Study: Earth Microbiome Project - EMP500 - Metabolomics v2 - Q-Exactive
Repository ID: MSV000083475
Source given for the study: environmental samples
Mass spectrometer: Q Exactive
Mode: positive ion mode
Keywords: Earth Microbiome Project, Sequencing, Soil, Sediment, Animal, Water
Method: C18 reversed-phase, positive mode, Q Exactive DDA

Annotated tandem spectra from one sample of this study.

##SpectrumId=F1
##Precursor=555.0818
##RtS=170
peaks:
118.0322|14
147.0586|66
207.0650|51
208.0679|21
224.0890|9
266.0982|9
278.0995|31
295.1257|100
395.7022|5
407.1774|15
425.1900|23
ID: Unknown.

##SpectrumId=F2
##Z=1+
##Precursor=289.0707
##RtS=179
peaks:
111.0440|18 [C6H7O2+ (C9H6O4 lost)]
123.0440|33 [C7H7O2+ (C8H6O4 lost)]
127.0389|68 [C6H7O3+ (C9H6O3 lost)]
135.0439|100 [C8H7O2+ (C7H6O4 lost)]
137.0233|2 [C7H5O3+ (C8H8O3 lost)]
139.0389|40 [C7H7O3+ (C8H6O3 lost)]
149.0238|5
151.0389|21 [C8H7O3+ (C7H6O3 lost)]
159.0437|3
161.0596|3
163.0389|44 [C9H7O3+ (C6H6O3 lost)]
177.0545|4
179.0332|2 [C9H7O4+ (C6H6O2 lost)]
187.0389|3
197.0592|2 [C13H9O2+ (C2H4O4 lost)]
201.0541|2
205.0492|3
215.0707|2 [C13H11O3+ (C2H2O3 lost)]
229.0490|3 [C13H9O4+ (C2H4O2 lost)]
231.0657|5 [C13H11O4+ (C2H2O2 lost)]
241.0482|2
243.0656|3 [C14H11O4+ (CH2O2 lost)]
259.0599|5 [C14H11O5+ (CH2O lost)]
261.0746|5
271.0598|13 [C15H11O5+ (H2O lost)]
289.0701|16 [C15H13O6+ precursor]
ID: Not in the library, but it fragments like Dihydrodaidzein (O=C1c2ccc(O)cc2OCC1c1ccc(O)cc1) offset by +31.9898 = +O2. Ion C15H13O6+, neutral C15H12O6. The scaffold is a hypothesis.

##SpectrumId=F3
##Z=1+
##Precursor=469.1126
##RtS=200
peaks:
91.8892|4
92.1303|6
110.8794|5
123.0440|63 [C7H7O2+]
127.0389|100 [C6H7O3+]
135.0434|10 [C8H7O2+]
163.0388|62 [C9H7O3+]
187.0391|6 [C11H7O3+]
191.0336|6 [C10H7O4+]
226.7742|5
231.0658|15 [C13H11O4+]
243.0647|9 [C14H11O4+]
247.0598|7 [C13H11O5+]
257.0453|5 [C14H9O5+]
271.0607|27 [C15H11O5+ (C9H10O5 lost)]
285.0769|7
289.0702|18 [C15H13O6+ (C9H8O4 lost)]
299.0552|48 [C16H11O6+ (C8H10O4 lost)]
299.0863|9
311.0547|13 [C17H11O6+ (C7H10O4 lost)]
328.3558|5
393.7497|5
ID: Ion C24H21O10+, likely [M+H]+ of C24H20O10; structure open. Likely class: Flavonoids. Estimated probability 0.92.
